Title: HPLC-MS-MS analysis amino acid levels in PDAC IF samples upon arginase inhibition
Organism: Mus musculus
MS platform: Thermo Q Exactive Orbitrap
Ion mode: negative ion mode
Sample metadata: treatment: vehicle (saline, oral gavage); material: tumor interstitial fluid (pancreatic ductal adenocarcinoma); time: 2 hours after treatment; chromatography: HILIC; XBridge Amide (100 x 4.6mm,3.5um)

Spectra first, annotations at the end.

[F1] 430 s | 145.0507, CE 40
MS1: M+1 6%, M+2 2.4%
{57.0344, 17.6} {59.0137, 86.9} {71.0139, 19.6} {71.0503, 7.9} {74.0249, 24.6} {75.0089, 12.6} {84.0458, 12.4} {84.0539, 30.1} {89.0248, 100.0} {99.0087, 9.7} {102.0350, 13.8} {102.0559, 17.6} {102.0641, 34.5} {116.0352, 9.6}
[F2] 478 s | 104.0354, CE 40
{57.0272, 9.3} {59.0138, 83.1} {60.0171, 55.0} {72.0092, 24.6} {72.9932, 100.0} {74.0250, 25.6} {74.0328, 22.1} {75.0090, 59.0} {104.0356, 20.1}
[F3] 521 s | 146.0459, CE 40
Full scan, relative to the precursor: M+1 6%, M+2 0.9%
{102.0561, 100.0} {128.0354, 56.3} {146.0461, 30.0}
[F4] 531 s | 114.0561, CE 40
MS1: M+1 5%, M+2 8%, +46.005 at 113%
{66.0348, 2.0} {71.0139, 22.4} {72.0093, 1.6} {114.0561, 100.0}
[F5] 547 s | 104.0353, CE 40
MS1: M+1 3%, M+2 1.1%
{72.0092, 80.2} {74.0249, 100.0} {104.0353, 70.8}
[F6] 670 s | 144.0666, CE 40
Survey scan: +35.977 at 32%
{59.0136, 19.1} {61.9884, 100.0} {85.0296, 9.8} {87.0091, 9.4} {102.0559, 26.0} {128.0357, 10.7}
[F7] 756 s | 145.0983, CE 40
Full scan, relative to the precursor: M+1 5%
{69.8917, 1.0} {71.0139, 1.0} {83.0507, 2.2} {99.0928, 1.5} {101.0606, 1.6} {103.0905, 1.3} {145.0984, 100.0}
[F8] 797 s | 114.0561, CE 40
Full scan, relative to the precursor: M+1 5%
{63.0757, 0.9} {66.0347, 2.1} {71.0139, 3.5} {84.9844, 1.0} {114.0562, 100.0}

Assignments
F1 (145.0507): The ion is C6H9O4-.
Peak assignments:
57.0344 C3H5O-
59.0137 C2H3O2-
71.0139 C3H3O2-
71.0503 C4H7O-
75.0089 C2H3O3-
89.0248 C3H5O3-
99.0087 C4H3O3-
F2 (104.0354): Ion C3H6NO3-, likely [M-H]- of C3H7NO3; structure open.
Peak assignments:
59.0138 C2H3O2-
72.0092 C2H2NO2-
72.9932 C2HO3-
74.0250 C2H4NO2-
75.0090 C2H3O3-
104.0356 C3H6NO3- precursor
F3 (146.0459): [M-H]- of C5H9NO4: glutamic acid, NC(CCC(=O)O)C(=O)O. Likely class: Carboxylic acids and derivatives.
Ranked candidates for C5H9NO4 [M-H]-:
96% glutamic acid, NC(CCC(=O)O)C(=O)O
4% other
Peak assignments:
102.0561 C4H8NO2-
128.0354 C5H6NO3-
146.0461 C5H8NO4- precursor
F4 (114.0561): Ion C5H8NO2-, likely [M-H]- of C5H9NO2; structure open. Likely class: Carboxylic acids and derivatives.
Ranked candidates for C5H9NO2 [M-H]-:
5% 4-methylazetidine-2-carboxylic acid, CC1CC(C(=O)O)N1
5% Allylglycine, C=CCC(N)C(=O)O
5% Proline, O=C(O)C1CCCN1
85% other
Peak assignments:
66.0348 C4H4N-
71.0139 C3H3O2-
72.0093 C2H2NO2-
114.0561 C5H8NO2- precursor
F5 (104.0353): Ion C3H6NO3-, likely [M-H]- of C3H7NO3; structure open. Likely class: Carboxylic acids and derivatives.
Ranked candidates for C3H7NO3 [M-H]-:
11% SERINE, NC(CO)C(=O)O
4% 2,3-dihydroxypropanamide, NC(=O)C(O)CO
85% other
Peak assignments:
72.0092 C2H2NO2-
74.0249 C2H4NO2-
104.0353 C3H6NO3- precursor
F6 (144.0666): Tentative composition C6H10NO3-.
Peak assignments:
59.0136 C2H3O2-
85.0296 C4H5O2-
87.0091 C3H3O3-
102.0559 C4H8NO2-
128.0357 C5H6NO3-
F7 (145.0983): The ion is C6H13N2O2-.
Peak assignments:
71.0139 C3H3O2-
83.0507 C5H7O-
99.0928 C5H11N2-
101.0606 C5H9O2-
145.0984 C6H13N2O2- precursor
F8 (114.0561): The ion is C5H8NO2-.
Peak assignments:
66.0347 C4H4N-
71.0139 C3H3O2-
114.0562 C5H8NO2- precursor
